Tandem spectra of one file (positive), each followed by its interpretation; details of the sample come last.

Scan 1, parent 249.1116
STRONG: [249.1116 [C14H17O4+ (precursor)]]
MEDIUM: [99.0444 [C5H7O2+] 109.0650 [C7H9O+] 129.0698 [C10H9+] 131.0855 [C10H11+] 159.0802 [C11H11O+ (loss of C3H6O3)] 161.0959 [C11H13O+ (loss of C3H4O3)] 169.1220 173.0958 [C12H13O+ (loss of C2H4O3)] 187.0752 [C12H11O2+ (loss of C2H6O2)] 189.0909 [C12H13O2+ (loss of C2H4O2)] 204.0781 [C12H12O3+•] 231.1016 [C14H15O3+ (loss of H2O)]]
WEAK: [85.0653 [C5H9O+] 121.0649 [C8H9O+] 145.1011 [C11H13+] 171.0803 [C12H11O+ (loss of C2H6O3)] 191.0689]
Assignment: Composition C14H17O4+; not identified further. (p = 1.00). Retention time: 125 s.

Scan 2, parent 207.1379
STRONG: [95.0859 [C7H11+] 123.0805 149.0959 207.1376 [C13H19O2+ (precursor)]]
MEDIUM: [85.0652 [C5H9O+] 96.0892 105.0701 [C8H9+] 107.0858 [C8H11+] 109.0650 [C7H9O+ (loss of C6H10O)] 113.0598 [C6H9O2+ (loss of C7H10)] 119.0856 [C9H11+ (loss of C4H8O2)] 121.1012 135.1167 [C10H15+ (loss of C3H4O2)] 147.1166 [C11H15+ (loss of C2H4O2)] 150.0992 161.1322 [C12H17+ (loss of CH2O2)] 165.1272 [C11H17O+ (loss of C2H2O)] 189.1271 [C13H17O+ (loss of H2O)]]
Assignment: Composition C13H19O2+; not identified further. (p = 1.00). Retention time: 122 s.

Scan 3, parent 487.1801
STRONG: [85.0289 [C4H5O2+] 103.0393 [C4H7O3+] 127.0391 [C6H7O3+] 145.0495 [C6H9O4+] 181.0859 [C10H13O3+] 209.0808 [C11H13O4+] 223.0964 [C12H15O4+] 247.0974 [C14H15O4+] 265.1068 [C14H17O5+] 289.1069 [C16H17O5+] 307.1180 [C16H19O6+]]
MEDIUM: [109.0288 [C6H5O2+] 123.0442 [C7H7O2+] 137.0597 [C8H9O2+] 193.0860 [C11H13O3+] 219.1050 229.1432 [C12H21O4+] 261.1115 [C15H17O4+]]
Assignment: Composition C22H31O12+; not identified further. (p = 0.98). Retention time: 124 s.

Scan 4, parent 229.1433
STRONG: [95.0495 [C6H7O+] 99.0444 [C5H7O2+] 153.0909 169.1221 [C10H17O2+ (loss of C2H4O2)]]
MEDIUM: [93.0703 [C7H9+] 95.0859 [C7H11+] 96.0528 100.0477 109.0650 [C7H9O+] 133.1012 [C10H13+ (loss of C2H8O4)] 135.0804 151.1116 [C10H15O+ (loss of C2H6O3)] 170.1254 211.1326 [C12H19O3+ (loss of H2O)]]
WEAK: [111.0807 [C7H11O+] 154.0942 175.1115 193.1221 [C12H17O2+ (loss of 2 H2O)]]
Assignment: Composition C12H21O4+; not identified further. (p = 1.00). Retention time: 117 s.

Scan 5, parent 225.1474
STRONG: [95.0859 [C7H11+] 123.0805 149.0959 155.0701 [C8H11O3+ (loss of C5H10)] 181.0493]
MEDIUM: [85.0653 [C5H9O+] 99.0444 [C5H7O2+] 107.0857 [C8H11+] 119.0856 [C9H11+] 121.1012 135.1167 [C10H15+ (loss of C3H6O3)] 140.0466 [C7H8O3+•] 161.1323 [C12H17+ (loss of CH2O2 + H2O)] 165.1272 [C11H17O+ (loss of C2H4O2)] 167.0700 [C9H11O3+ (loss of C4H10)] 189.1272 [C13H17O+ (loss of 2 H2O)] 207.1382 [C13H19O2+ (loss of H2O)] 209.0806]
Assignment: C13H21O3+; most likely C13H20O3 as [M+H]+. No structure assigned. (p = 0.96). Retention time: 123 s.

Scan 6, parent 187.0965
STRONG: [95.0859 [C7H11+ (loss of C2H4O4)] 123.0805]
MEDIUM: [79.0548 [C6H7+] 81.0704 [C6H9+] 105.0702 [C8H9+ (loss of CH6O4)] 124.0838 141.0909 [C8H13O2+ (loss of CH2O2)] 151.0752 [C9H11O2+ (loss of 2 H2O)] 169.0857 [C9H13O3+ (loss of H2O)] 187.0963 [C9H15O4+ (precursor)]]
WEAK: [93.0703 96.0892 101.0236 107.0858 125.0959 135.0803 152.0785 153.0909]
Assignment: Composition C9H15O4+; not identified further. (p = 1.00). Retention time: 126 s.

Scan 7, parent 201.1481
STRONG: [93.0703 [C7H9+] 95.0859 [C7H11+] 97.0652 [C6H9O+] 99.0808 [C6H11O+] 183.1377 [C11H19O2+ (loss of H2O)]]
MEDIUM: [81.0704 [C6H9+] 85.0653 [C5H9O+] 95.0496 [C6H7O+] 107.0858 [C8H11+ (loss of C3H10O3)] 111.0807 [C7H11O+ (loss of C4H10O2)] 114.1280 137.0959 [C9H13O+ (loss of C2H8O2)] 137.1323 [C10H17+ (loss of CH2O2 + H2O)] 142.1225 147.1166 [C11H15+ (loss of 3 H2O)] 153.1273 [C10H17O+ (loss of CH4O2)] 156.1382 165.1272 [C11H17O+ (loss of 2 H2O)]]
Assignment: Composition C11H21O3+; not identified further. (p = 1.00). Retention time: 119 s.

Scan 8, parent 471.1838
STRONG: [471.1831 [C20H32NaO11+ (precursor)]]
MEDIUM: [234.0860 [C11H15NaO4+•] 259.0785 [C9H16NaO7+] 441.1725 [C19H30NaO10+ (loss of CH2O)]]
WEAK: [95.0107 [C3H4NaO2+] 112.0134 113.0212 [C3H6NaO3+] 181.0499 [C9H9O4+] 185.0419 [C6H10NaO5+] 201.0368 [C6H10NaO6+] 203.0522 [C6H12NaO6+] 211.1323 [C12H19O3+] 219.0623 [C10H12NaO4+] 235.0912 277.1041 [C13H18NaO5+] 309.1317 [C14H22NaO6+] 440.1637 [C19H29NaO10+•] 442.1753]
Assignment: C20H32NaO11+; most likely C20H32O11 as [M+Na]+. No structure assigned. (p = 0.99). Retention time: 124 s.
Structure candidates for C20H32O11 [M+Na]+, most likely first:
COc1cc(CCCO)cc(OC)c1OC(CO)COC1OC(CO)C(O)C(O)C1O (in silico) (0.19)
COc1cc(OC(CO)COC2OC(CO)C(O)C(O)C2O)c(OC)cc1CCCO (0.13)
none of these (0.68)

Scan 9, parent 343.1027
STRONG: [89.0602 [C4H9O2+] 181.0495 [C9H9O4+] 193.0495 [C10H9O4+]]
MEDIUM: [123.0442 [C7H7O2+] 133.0860 [C6H13O3+] 140.0467 147.0440 [C9H7O2+] 155.0703 [C8H11O3+] 163.0388 [C9H7O3+] 165.0547 [C9H9O3+] 177.1121 182.0528 191.0701 [C11H11O3+] 313.1068 327.0863 327.2010]
WEAK: [85.0289 [C4H5O2+] 99.0444 [C5H7O2+]]
Assignment: Composition C15H19O9+; not identified further. (p = 0.99). Retention time: 110 s.

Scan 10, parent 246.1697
STRONG: [87.0445 [C4H7O2+] 98.0604 128.0706 146.0811 246.1696 [C12H24NO4+ (precursor)]]
MEDIUM: [81.0704 [C6H9+] 86.0605 95.0496 [C6H7O+] 95.0859 [C7H11+] 99.0444 [C5H7O2+] 109.0651 [C7H9O+] 116.0708 153.0910 167.1065 [C10H15O2+ (loss of C2H9NO2)] 193.1222 [C12H17O2+ (loss of 2 H2O + NH3)] 209.1169 210.1487 [C12H20NO2+ (loss of 2 H2O)] 211.1327 [C12H19O3+ (loss of H2O + NH3)]]
Assignment: Composition C12H24NO4+; not identified further. (p = 0.99). Retention time: 121 s.

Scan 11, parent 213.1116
STRONG: [107.0495 [C7H7O+] 137.0961 [C9H13O+ (loss of C2H4O3)] 153.0909 155.1066 [C9H15O2+ (loss of C2H2O2)] 163.0752 [C10H11O2+ (loss of CH6O2)] 167.0702 [C9H11O3+ (loss of C2H6O)] 195.1015 [C11H15O3+ (loss of H2O)]]
MEDIUM: [81.0704 [C6H9+] 99.0444 [C5H7O2+] 107.0859 [C8H11+] 109.0651 [C7H9O+] 125.0598 [C7H9O2+ (loss of C4H8O2)] 127.1118 [C8H15O+ (loss of C3H2O3)] 133.1012 [C10H13+ (loss of CH4O4)] 135.0805 167.1066 [C10H15O2+ (loss of CH2O2)] 179.1066 197.1171]
Assignment: Composition C11H17O4+; not identified further. (p = 1.00). Retention time: 124 s.

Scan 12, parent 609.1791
STRONG: [609.1783 [C26H34NaO15+ (precursor)]]
MEDIUM: [205.0470 [C9H10NaO4+] 267.0837 [C11H16NaO6+]]
WEAK: [123.0443 [C7H7O2+] 181.0491 [C9H9O4+] 193.0891 206.0503 220.0372 265.1474 266.0803 266.1471 267.1556 [C13H24NaO4+] 268.0915 307.1192 [C16H19O6+] 323.1514 325.1672 365.0841 [C15H18NaO9+] 447.1317]
Assignment: C26H34NaO15+; most likely C26H34O15 as [M+Na]+. No structure assigned. (p = 0.98). Retention time: 125 s.
Structure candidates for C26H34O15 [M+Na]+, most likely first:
COc1cc(C(=O)OCC2OC(OC(CO)C(O)c3cc(OC)c(O)c(OC)c3)C(O)C(O)C2O)cc(OC)c1O (0.31)
COc1cc(C(=O)OCC2OC(Oc3c(OC)cc(C(O)C(O)CO)cc3OC)C(O)C(O)C2O)cc(OC)c1O (in silico) (0.11)
none of these (0.58)

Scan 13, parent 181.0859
STRONG: [95.0496 [C6H7O+ (loss of C4H6O2)] 99.0444 [C5H7O2+ (loss of C5H6O)] 135.0804 163.0752 [C10H11O2+ (loss of H2O)] 181.0857 [C10H13O3+ (precursor)]]
MEDIUM: [93.0703 [C7H9+ (loss of C3H4O3)] 97.0652 [C6H9O+ (loss of C4H4O2)] 99.0808 [C6H11O+ (loss of C4H2O2)] 107.0858 [C8H11+ (loss of C2H2O3)] 111.0807 [C7H11O+ (loss of C3H2O2)] 113.9639 117.0701 [C9H9+ (loss of CH2O2 + H2O)] 121.0649 [C8H9O+ (loss of C2H4O2)] 123.0805 136.0754 139.0752 [C8H11O2+ (loss of C2H2O)] 153.0909 164.0788]
Assignment: Composition C10H13O3+; not identified further. (p = 1.00). Retention time: 115 s.

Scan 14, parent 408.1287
STRONG: [106.0290 [C6H4NO+] 124.0394 [C6H6NO2+] 250.0707 [C12H12NO5+] 268.0813 [C12H14NO6+] 278.1608]
MEDIUM: [81.0340 [C5H5O+] 85.0290 [C4H5O2+] 97.0288 [C5H5O2+] 99.0445 [C5H7O2+] 107.0323 109.0287 [C6H5O2+] 123.0442 [C7H7O2+] 125.0428 127.0390 [C6H7O3+] 251.0737 269.0840 276.1335 408.1288 [C19H22NO9+ (precursor)]]
Assignment: C19H22NO9+; most likely C19H21NO9 as [M+H]+. No structure assigned. (p = 0.96). Retention time: 125 s.
Structure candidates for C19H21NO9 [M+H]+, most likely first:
COc1cc(O)ccc1OC1OC(COC(=O)c2cccnc2)C(O)C(O)C1O (in silico) (0.07)
COc1cc(OC2OC(COC(=O)c3cccnc3)C(O)C(O)C2O)ccc1O (in silico) (0.03)
none of these (0.90)

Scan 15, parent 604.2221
STRONG: [181.0494 [C9H9O4+]]
MEDIUM: [167.0702 [C9H11O3+] 177.0545 [C10H9O3+] 182.0528 199.0599 [C9H11O5+] 209.0806 [C11H13O4+] 227.0912 [C11H15O5+] 325.0914 [C15H17O8+] 343.1020 [C15H19O9+]]
WEAK: [81.0341 109.0286 140.0468 149.0598 155.0700 [C8H11O3+] 168.0738 191.0701 326.0951 443.1669]
Assignment: C26H38NO15+; most likely C26H34O15 as [M+NH4]+. No structure assigned. (p = 1.00). Retention time: 125 s.
Structure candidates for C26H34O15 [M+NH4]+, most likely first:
COc1cc(C(=O)OCC2OC(OC(CO)C(O)c3cc(OC)c(O)c(OC)c3)C(O)C(O)C2O)cc(OC)c1O (0.45)
COc1cc(C(=O)OCC2OC(Oc3c(OC)cc(C(O)C(O)CO)cc3OC)C(O)C(O)C2O)cc(OC)c1O (in silico) (0.10)
none of these (0.45)

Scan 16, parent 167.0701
STRONG: [141.0545 [C7H9O3+ (loss of C2H2)] 167.0701 [C9H11O3+ (precursor)]]
MEDIUM: [79.0547 [C6H7+ (loss of C3H4O3)] 81.0704 [C6H9+ (loss of C3H2O3)] 107.0858 109.0286 [C6H5O2+ (loss of C3H6O)] 109.0650 [C7H9O+ (loss of C2H2O2)] 111.0442 [C6H7O2+ (loss of C3H4O)] 123.0442 [C7H7O2+ (loss of C2H4O)] 123.0804 125.0598 [C7H9O2+ (loss of C2H2O)] 126.0312 [C6H6O3+•] 141.0907 149.0960 151.0389 [C8H7O3+ (loss of CH4)]]
WEAK: [84.9602 93.0703 [C7H9+ (loss of C2H2O3)] 121.1013]
Assignment: Composition C9H11O3+; not identified further. (p = 1.00). Retention time: 109 s.

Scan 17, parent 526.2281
STRONG: [211.0752 [C14H11O2+] 311.1272]
MEDIUM: [212.0785 225.0909 [C15H13O2+] 251.1051 253.0856 [C16H13O3+] 254.0889 257.0956 [C19H13O+] 269.1165 [C17H17O3+] 275.1062 [C19H15O2+] 293.1168 312.1306 347.1486 [C19H23O6+]]
WEAK: [249.0906 265.1212 [C18H17O2+] 276.1097 294.1201 348.1518]
Assignment: C25H36NO11+; most likely C25H32O11 as [M+NH4]+. No structure assigned. (p = 0.99). Retention time: 119 s.

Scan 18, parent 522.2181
STRONG: [85.0289 [C4H5O2+] 103.0393 [C4H7O3+] 127.0390 [C6H7O3+] 145.0494 [C6H9O4+] 163.0600 [C6H11O5+] 181.0857 [C10H13O3+] 199.0963 [C10H15O4+]]
MEDIUM: [97.0288 [C5H5O2+] 99.0444 [C5H7O2+] 109.0286 [C6H5O2+] 128.0423 187.0602 [C8H11O5+] 195.1013 [C11H15O3+] 209.0805 [C11H13O4+] 223.0962 [C12H15O4+] 265.1068 [C14H17O5+] 289.1084 307.1199]
Assignment: C22H36NO13+; most likely C22H32O13 as [M+NH4]+. No structure assigned. (p = 0.99). Retention time: 122 s.

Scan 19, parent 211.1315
STRONG: [95.0495 [C6H7O+] 99.0444 [C5H7O2+] 169.1221 [C10H17O2+ (loss of C2H2O)]]
MEDIUM: [93.0703 [C7H9+] 100.0477 107.0494 [C7H7O+] 109.0650 [C7H9O+] 133.1011 [C10H13+ (loss of C2H6O3)] 135.0803 151.1116 [C10H15O+ (loss of C2H4O2)] 153.0908 155.0701 [C8H11O3+ (loss of C4H8)] 163.0751 [C10H11O2+ (loss of C2H8O)] 167.0701 [C9H11O3+ (loss of C3H8)] 193.1336 195.1014 [C11H15O3+ (loss of CH4)] 195.1491]
WEAK: [163.0388]
Assignment: Composition C12H19O3+; not identified further. (p = 1.00). Retention time: 107 s.

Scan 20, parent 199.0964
STRONG: [95.0496 [C6H7O+] 135.0804 163.0752 [C10H11O2+ (loss of 2 H2O)] 181.0857 [C10H13O3+ (loss of H2O)]]
MEDIUM: [93.0703 [C7H9+] 95.0859 [C7H11+] 96.0528 97.0652 [C6H9O+] 99.0444 [C5H7O2+] 99.0808 [C6H11O+] 107.0858 [C8H11+ (loss of C2H4O4)] 111.0807 [C7H11O+ (loss of C3H4O3)] 121.0649 [C8H9O+ (loss of C2H6O3)] 139.0752 [C8H11O2+ (loss of C2H4O2)] 153.0909 164.0786 182.0892 183.1378]
Assignment: C10H15O4+; most likely C10H14O4 as [M+H]+. No structure assigned. (p = 0.84). Retention time: 116 s.

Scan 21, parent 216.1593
STRONG: [86.0606 [C4H8NO+] 198.1487 [C11H20NO2+ (loss of H2O)] 216.1592 [C11H22NO3+ (precursor)]]
MEDIUM: [87.0445 [C4H7O2+] 95.0859 [C7H11+] 98.0604 [C5H8NO+] 111.0807 [C7H11O+] 130.1227 [C7H16NO+ (loss of C4H6O2)] 139.0753 [C8H11O2+ (loss of C3H11NO)] 181.0858 199.0962 199.1520]
WEAK: [95.0495 99.0444 100.0760 135.0804 163.0752 182.0893]
Assignment: C11H22NO3+; most likely C11H21NO3 as [M+H]+. No structure assigned. (p = 0.95). Retention time: 114 s.

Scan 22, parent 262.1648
STRONG: [81.0704 [C6H9+] 167.1065 [C10H15O2+ (loss of C2H9NO3)] 191.1064 [C12H15O2+ (loss of H9NO3)] 197.1171 [C11H17O3+ (loss of CH7NO2)] 209.1170 [C12H17O3+ (loss of 2 H2O + NH3)] 227.1312 245.1380 [C12H21O5+ (loss of NH3)]]
MEDIUM: [99.0455 101.0600 [C5H9O2+] 116.0708 129.0546 [C6H9O3+] 139.0753 [C8H11O2+] 149.0961 163.1116 [C11H15O+ (loss of CH9NO4)] 179.1066 [C11H15O2+ (loss of CH9NO3)] 181.1222 [C11H17O2+ (loss of CH7NO3)] 210.1204 246.1460]
Assignment: Composition C12H24NO5+; not identified further. (p = 1.00). Retention time: 120 s.

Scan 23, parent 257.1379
STRONG: [133.0648 [C9H9O+] 137.0597 [C8H9O2+] 165.0910 [C10H13O2+ (loss of C3H8O3)]]
MEDIUM: [99.0444 [C5H7O2+] 105.0702 [C8H9+] 134.0682 138.0630 163.0753 [C10H11O2+ (loss of C3H10O3)] 181.0858 [C10H13O3+ (loss of C3H8O2)] 183.1015 [C10H15O3+ (loss of C3H6O2)] 185.0807 [C9H13O4+ (loss of C4H8O)] 221.1172 [C13H17O3+ (loss of 2 H2O)] 223.0965 [C12H15O4+ (loss of CH6O)] 239.1270 [C13H19O4+ (loss of H2O)] 257.1369 [C13H21O5+ (precursor)]]
WEAK: [141.0909 [C8H13O2+] 166.0944 241.1068 [C12H17O5+ (loss of CH4)]]
Assignment: Composition C13H21O5+; not identified further. (p = 0.99). Retention time: 113 s.

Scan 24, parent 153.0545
STRONG: [95.0496 [C6H7O+ (loss of C2H2O2)] 125.0598 [C7H9O2+ (loss of CO)] 139.0389 [C7H7O3+ (loss of CH2)] 153.0546 [C8H9O3+ (precursor)]]
MEDIUM: [79.0548 [C6H7+ (loss of C2H2O3)] 81.0704 [C6H9+ (loss of C2O3)] 93.0703 96.0528 97.0651 [C6H9O+ (loss of C2O2)] 107.0858 109.0651 [C7H9O+ (loss of CO2)] 110.0365 [C6H6O2+•] 111.0445 [C6H7O2+ (loss of C2H2O)] 111.0807 113.9640 125.0961 126.0631 135.0804]
Assignment: Composition C8H9O3+; not identified further. Possibly formed in the source. (p = 1.00). Retention time: 112 s.

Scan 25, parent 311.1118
STRONG: [197.0807 [C10H13O4+] 221.0806 [C12H13O4+ (loss of C3H6O3)] 236.0677 [C12H12O5+•] 251.0910 [C13H15O5+ (loss of C2H4O2)]]
MEDIUM: [103.0393 [C4H7O3+] 181.0859 [C10H13O3+] 191.0701 [C11H11O3+] 192.0779 [C11H12O3+•] 206.0572 [C11H10O4+•] 209.0805 [C11H13O4+] 220.0726 [C12H12O4+•] 222.0840 223.0964 [C12H15O4+ (loss of C3H4O3)] 247.0962 [C14H15O4+ (loss of CH2O2 + H2O)] 249.0795 275.0911 [C15H15O5+ (loss of 2 H2O)] 293.1067 311.1151 [C15H19O7+ (precursor)]]
Assignment: Composition C15H19O7+; not identified further. (p = 0.99). Retention time: 111 s.

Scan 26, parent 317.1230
STRONG: [102.0917 194.0573 [C10H10O4+•] 197.0807 [C10H13O4+] 209.0806 [C11H13O4+] 263.0911 [C14H15O5+ (loss of 3 H2O)]]
MEDIUM: [81.0340 [C5H5O+] 167.0702 [C9H11O3+] 170.0572 [C8H10O4+•] 178.0623 [C10H10O3+•] 181.0857 [C10H13O3+] 182.0573 [C9H10O4+•] 185.0807 [C9H13O4+] 195.0620 221.0805 [C12H13O4+ (loss of C2H8O4)] 227.0911 [C11H15O5+ (loss of C3H6O3)] 235.0962 [C13H15O4+ (loss of CH6O4)] 251.0910 [C13H15O5+ (loss of CH6O3)] 281.1015 [C14H17O6+ (loss of 2 H2O)]]
Assignment: C14H21O8+; most likely C14H20O8 as [M+H]+. No structure assigned. (p = 0.96). Retention time: 110 s.

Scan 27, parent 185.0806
STRONG: [125.0598 [C7H9O2+ (loss of C2H4O2)] 153.0545 [C8H9O3+ (loss of CH4O)] 185.0807 [C9H13O4+ (precursor)]]
MEDIUM: [110.0364 154.0622 [C8H10O3+•] 170.0572]
WEAK: [95.0130 111.0448 [C6H7O2+ (loss of C3H6O2)] 123.0443 [C7H7O2+ (loss of C2H6O2)] 126.0629 127.0392 [C6H7O3+ (loss of C3H6O)] 139.0389 [C7H7O3+ (loss of C2H6O)] 155.0337 [C7H7O4+ (loss of C2H6)] 155.0663 171.0605]
Assignment: C9H12O4, seen as [M+H]+. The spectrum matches 3,4,5-Trimethoxyphenol, COc1cc(O)cc(OC)c1OC (MSI level 2). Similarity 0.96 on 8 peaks. Co-elutes with scan 26, which gives this ion as a fragment: possibly formed in the source. Retention time: 108 s.

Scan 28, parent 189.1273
STRONG: [171.1167 [C13H15+ (loss of H2O)] 189.1272 [C13H17O+ (precursor)]]
MEDIUM: [105.0701 [C8H9+ (loss of C5H8O)] 119.0857 [C9H11+ (loss of C4H6O)] 145.1011 [C11H13+ (loss of C2H4O)] 147.1167 [C11H15+ (loss of C2H2O)] 156.0932 [C12H12+•] 159.1167 [C12H15+ (loss of CH2O)] 172.1200 174.1037 [C12H14O+•]]
WEAK: [131.0856 [C10H11+ (loss of C3H6O)] 133.0648 [C9H9O+ (loss of C4H8)] 133.1011 [C10H13+ (loss of C3H4O)] 143.0855 [C11H11+ (loss of C2H6O)] 146.1041 147.0802 [C10H11O+ (loss of C3H6)] 148.1200 157.0966]
Assignment: Composition C13H17O+; not identified further. (p = 1.00). Retention time: 116 s.

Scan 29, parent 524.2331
STRONG: [195.1015 [C11H15O3+]]
MEDIUM: [163.0751 [C10H11O2+] 167.0702 [C9H11O3+] 185.0808 [C9H13O4+] 196.1048]
WEAK: [85.0289 97.0288 107.0494 [C7H7O+] 115.0391 127.0406 133.0496 135.0805 145.0495 186.0842 209.0804 227.0914 251.1253 281.1065]
Assignment: C22H38NO13+; most likely C22H34O13 as [M+NH4]+. No structure assigned. (p = 1.00). Retention time: 114 s.

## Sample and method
Listed for the study as a whole: Homo sapiens, environmental samples
MS platform: Orbitrap (Q-Exactive)
Study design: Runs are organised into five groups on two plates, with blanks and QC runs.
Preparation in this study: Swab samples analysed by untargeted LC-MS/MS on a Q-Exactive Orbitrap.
Sample metadata: material: swab
Repository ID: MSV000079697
